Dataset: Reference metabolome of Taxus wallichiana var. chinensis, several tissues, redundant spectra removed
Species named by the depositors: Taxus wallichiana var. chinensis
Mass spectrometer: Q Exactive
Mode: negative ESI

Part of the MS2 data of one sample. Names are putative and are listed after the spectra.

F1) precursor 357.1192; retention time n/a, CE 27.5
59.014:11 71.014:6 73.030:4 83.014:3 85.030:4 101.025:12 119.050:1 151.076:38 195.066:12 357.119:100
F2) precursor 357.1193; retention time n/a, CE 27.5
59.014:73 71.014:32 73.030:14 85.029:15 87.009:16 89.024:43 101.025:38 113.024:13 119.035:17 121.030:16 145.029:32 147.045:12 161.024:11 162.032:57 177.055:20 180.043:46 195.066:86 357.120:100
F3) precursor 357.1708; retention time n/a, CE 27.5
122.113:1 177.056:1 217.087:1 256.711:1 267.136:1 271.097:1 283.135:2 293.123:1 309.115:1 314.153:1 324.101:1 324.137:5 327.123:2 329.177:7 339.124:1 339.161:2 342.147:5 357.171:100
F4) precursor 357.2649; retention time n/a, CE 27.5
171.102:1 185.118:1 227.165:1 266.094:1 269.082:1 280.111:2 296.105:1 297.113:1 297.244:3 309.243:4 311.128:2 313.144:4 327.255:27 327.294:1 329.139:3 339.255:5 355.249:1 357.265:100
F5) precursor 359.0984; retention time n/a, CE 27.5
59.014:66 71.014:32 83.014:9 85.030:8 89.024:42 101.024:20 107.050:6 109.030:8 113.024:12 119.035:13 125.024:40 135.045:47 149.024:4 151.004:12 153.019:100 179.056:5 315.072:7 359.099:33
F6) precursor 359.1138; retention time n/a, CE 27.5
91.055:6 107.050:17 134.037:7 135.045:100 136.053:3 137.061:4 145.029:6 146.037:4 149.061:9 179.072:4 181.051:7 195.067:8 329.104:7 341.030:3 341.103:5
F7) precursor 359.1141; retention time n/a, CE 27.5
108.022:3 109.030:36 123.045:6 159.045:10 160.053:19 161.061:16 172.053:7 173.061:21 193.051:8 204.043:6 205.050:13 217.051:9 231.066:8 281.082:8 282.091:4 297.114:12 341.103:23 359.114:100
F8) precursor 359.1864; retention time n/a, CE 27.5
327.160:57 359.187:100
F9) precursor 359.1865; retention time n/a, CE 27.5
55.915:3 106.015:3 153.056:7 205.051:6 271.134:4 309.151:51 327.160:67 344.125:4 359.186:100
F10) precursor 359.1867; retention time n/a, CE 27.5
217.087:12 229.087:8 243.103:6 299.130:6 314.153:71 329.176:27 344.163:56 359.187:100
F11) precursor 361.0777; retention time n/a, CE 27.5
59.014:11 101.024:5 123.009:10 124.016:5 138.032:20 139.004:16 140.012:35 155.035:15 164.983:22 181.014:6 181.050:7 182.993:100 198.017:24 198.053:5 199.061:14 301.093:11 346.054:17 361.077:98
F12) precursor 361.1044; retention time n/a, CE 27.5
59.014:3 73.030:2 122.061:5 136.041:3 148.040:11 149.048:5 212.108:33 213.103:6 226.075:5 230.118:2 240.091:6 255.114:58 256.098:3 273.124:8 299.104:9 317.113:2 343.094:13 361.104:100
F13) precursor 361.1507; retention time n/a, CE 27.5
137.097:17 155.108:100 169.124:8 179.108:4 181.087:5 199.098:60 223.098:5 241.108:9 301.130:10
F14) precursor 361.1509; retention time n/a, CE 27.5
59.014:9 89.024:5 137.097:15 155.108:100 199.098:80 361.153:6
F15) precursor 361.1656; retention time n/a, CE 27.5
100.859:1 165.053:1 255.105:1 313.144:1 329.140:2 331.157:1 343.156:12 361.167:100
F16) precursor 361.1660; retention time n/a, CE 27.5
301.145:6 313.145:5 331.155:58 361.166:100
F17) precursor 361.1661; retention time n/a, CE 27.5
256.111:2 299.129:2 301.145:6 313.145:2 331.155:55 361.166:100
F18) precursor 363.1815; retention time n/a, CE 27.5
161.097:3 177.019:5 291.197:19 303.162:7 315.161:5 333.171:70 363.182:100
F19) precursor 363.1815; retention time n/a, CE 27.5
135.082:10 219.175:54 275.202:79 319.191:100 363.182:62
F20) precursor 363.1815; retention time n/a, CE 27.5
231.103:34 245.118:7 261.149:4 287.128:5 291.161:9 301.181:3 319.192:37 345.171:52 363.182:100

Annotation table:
F1 (357.1192): C16H21O9-; most likely C16H22O9 as [M-H]-. No structure assigned.
Peak formulas, by exact mass: 59.014 C2H3O2-; 71.014 C3H3O2-; 73.030 C3H5O2-; 83.014 C4H3O2-; 85.030 C4H5O2-; 101.025 C4H5O3-; 151.076 C9H11O2-; 195.066 C10H11O4-; 357.119 C16H21O9- precursor
F2 (357.1193): C16H21O9-; most likely C16H22O9 as [M-H]-. No structure assigned. Confidence 1.00.
Peak formulas, by exact mass: 59.014 C2H3O2-; 71.014 C3H3O2-; 73.030 C3H5O2-; 85.029 C4H5O2-; 87.009 C3H3O3-; 89.024 C3H5O3-; 101.025 C4H5O3-; 113.024 C5H5O3-; 119.035 C4H7O4-; 121.030 C7H5O2-; 145.029 C9H5O2-; 147.045 C9H7O2-; 161.024 C9H5O3-; 162.032 C9H6O3-•; 177.055 C10H9O3-; 180.043 C9H8O4-•; 195.066 C10H11O4-; 357.120 C16H21O9- precursor
F3 (357.1708): Ion formula C21H25O5-; adduct and structure open. Confidence 1.00.
Peak formulas, by exact mass: 177.056 C10H9O3-; 217.087 C13H13O3-; 271.097 C16H15O4-; 283.135 C18H19O3-; 324.137 C20H20O4-•; 327.123 C19H19O5-; 329.177 C20H25O4-; 339.161 C21H23O4-; 342.147 C20H22O5-•; 357.171 C21H25O5- precursor
F4 (357.2649): Ion formula C20H37O5-; adduct and structure open.
Peak formulas, by exact mass: 185.118 C10H17O3-; 227.165 C13H23O3-; 297.244 C18H33O3-; 309.243 C19H33O3-; 327.255 C19H35O4-; 339.255 C20H35O4-; 357.265 C20H37O5- precursor
F5 (359.0984): C15H19O10-; most likely C15H20O10 as [M-H]-. No structure assigned.
Peak formulas, by exact mass: 59.014 C2H3O2-; 71.014 C3H3O2-; 83.014 C4H3O2-; 85.030 C4H5O2-; 89.024 C3H5O3-; 101.024 C4H5O3-; 107.050 C7H7O-; 109.030 C6H5O2-; 113.024 C5H5O3-; 119.035 C4H7O4-; 125.024 C6H5O3-; 135.045 C8H7O2-; 149.024 C8H5O3-; 153.019 C7H5O4-; 179.056 C6H11O6-; 315.072 C13H15O9-; 359.099 C15H19O10- precursor
F6 (359.1138): Ion formula C19H19O7-; adduct and structure open.
Peak formulas, by exact mass: 91.055 C7H7-; 107.050 C7H7O-; 135.045 C8H7O2-; 137.061 C8H9O2-; 145.029 C9H5O2-; 149.061 C9H9O2-; 181.051 C9H9O4-; 195.067 C10H11O4-; 329.104 C18H17O6-; 341.103 C19H17O6-
F7 (359.1141): Ion formula C19H19O7-; adduct and structure open. Confidence 1.00.
Peak formulas, by exact mass: 109.030 C6H5O2-; 123.045 C7H7O2-; 159.045 C10H7O2-; 160.053 C10H8O2-•; 161.061 C10H9O2-; 172.053 C11H8O2-•; 173.061 C11H9O2-; 193.051 C10H9O4-; 204.043 C11H8O4-•; 205.050 C11H9O4-; 217.051 C12H9O4-; 231.066 C13H11O4-; 281.082 C17H13O4-; 297.114 C18H17O4-; 341.103 C19H17O6-; 359.114 C19H19O7- precursor
F8 (359.1864): Ion formula C21H27O5-; adduct and structure open. Confidence 0.99.
Peak formulas, by exact mass: 327.160 C20H23O4-; 359.187 C21H27O5- precursor
F9 (359.1865): Ion formula C21H27O5-; adduct and structure open. Confidence 0.99.
Peak formulas, by exact mass: 153.056 C8H9O3-; 205.051 C11H9O4-; 271.134 C17H19O3-; 309.151 C20H21O3-; 327.160 C20H23O4-; 359.186 C21H27O5- precursor
F10 (359.1867): Ion formula C21H27O5-; adduct and structure open. Likely class: Prenol lipids.
Peak formulas, by exact mass: 217.087 C13H13O3-; 229.087 C14H13O3-; 243.103 C15H15O3-; 299.130 C18H19O4-; 314.153 C19H22O4-•; 329.176 C20H25O4-; 344.163 C20H24O5-•; 359.187 C21H27O5- precursor
F11 (361.0777): C14H17O11-; most likely C14H18O11 as [M-H]-. No structure assigned. Likely class: Organooxygen compounds. Confidence 0.98.
Peak formulas, by exact mass: 59.014 C2H3O2-; 101.024 C4H5O3-; 138.032 C7H6O3-•; 140.012 C6H4O4-•; 155.035 C7H7O4-; 181.014 C8H5O5-; 181.050 C9H9O4-; 198.017 C8H6O6-•; 199.061 C9H11O5-; 346.054 C13H14O11-•; 361.077 C14H17O11- precursor
F12 (361.1044): C17H17N2O7-; most likely C17H18N2O7 as [M-H]-. No structure assigned.
Peak formulas, by exact mass: 59.014 C2H3O2-; 122.061 C7H8NO-; 136.041 C7H6NO2-; 148.040 C8H6NO2-; 212.108 C14H14NO-; 213.103 C13H13N2O-; 240.091 C14H12N2O2-•; 255.114 C15H15N2O2-; 256.098 C15H14NO3-; 273.124 C15H17N2O3-; 299.104 C16H15N2O4-; 343.094 C17H15N2O6-; 361.104 C17H17N2O7- precursor
F13 (361.1507): Ion formula C16H25O9-; adduct and structure open. Confidence 1.00.
Peak formulas, by exact mass: 137.097 C9H13O-; 155.108 C9H15O2-; 169.124 C10H17O2-; 179.108 C11H15O2-; 181.087 C10H13O3-; 199.098 C10H15O4-; 223.098 C12H15O4-; 241.108 C12H17O5-; 301.130 C14H21O7-
F14 (361.1509): C16H25O9-; most likely C16H26O9 as [M-H]-. No structure assigned.
Possible structures for C16H26O9 [M-H]- (probability): CC(=CCCC(C)CC(=O)O)C(=O)OC1OC(CO)C(O)C(O)C1O (in silico), p=7%; CC(CC=CCC(C)C(=O)OC1OC(CO)C(O)C(O)C1O)C(=O)O (in silico), p=3%; other, p=90%
Peak formulas, by exact mass: 59.014 C2H3O2-; 89.024 C3H5O3-; 137.097 C9H13O-; 155.108 C9H15O2-; 199.098 C10H15O4-; 361.153 C16H25O9- precursor
F15 (361.1656): C20H25O6-; most likely C20H26O6 as [M-H]-. No structure assigned.
Possible structures for C20H26O6 [M-H]- (probability): CC(CO)c1c(O)c(O)c2c(c1O)C(=O)C(=O)C1C(C)(C)CCCC21C, p=20%; Ponicidin, C=C1C(=O)C23C4OC5OC2(O)C(O)C2C(C)(C)CCC(O)C52C3CCC14, p=13%; C=C1C(=O)C23CC1CCC2C12COC3(O)C(O)C1C(C)(C)C(O)CC2=O, p=4%; other, p=63%
Peak formulas, by exact mass: 313.144 C19H21O4-; 329.140 C19H21O5-; 343.156 C20H23O5-; 361.167 C20H25O6- precursor
F16 (361.1660): Ion formula C20H25O6-; adduct and structure open.
Peak formulas, by exact mass: 301.145 C18H21O4-; 313.145 C19H21O4-; 331.155 C19H23O5-; 361.166 C20H25O6- precursor
F17 (361.1661): Ion formula C20H25O6-; adduct and structure open. Confidence 1.00.
Peak formulas, by exact mass: 301.145 C18H21O4-; 313.145 C19H21O4-; 331.155 C19H23O5-; 361.166 C20H25O6- precursor
F18 (363.1815): Ion formula C20H27O6-; adduct and structure open.
Peak formulas, by exact mass: 177.019 C9H5O4-; 291.197 C18H27O3-; 315.161 C19H23O4-; 333.171 C19H25O5-; 363.182 C20H27O6- precursor
F19 (363.1815): Ion formula C20H27O6-; adduct and structure open.
Peak formulas, by exact mass: 135.082 C9H11O-; 219.175 C15H23O-; 275.202 C18H27O2-; 319.191 C19H27O4-; 363.182 C20H27O6- precursor
F20 (363.1815): Ion formula C20H27O6-; adduct and structure open.
Peak formulas, by exact mass: 231.103 C14H15O3-; 245.118 C15H17O3-; 261.149 C16H21O3-; 291.161 C17H23O4-; 301.181 C19H25O3-; 319.192 C19H27O4-; 345.171 C20H25O5-; 363.182 C20H27O6- precursor
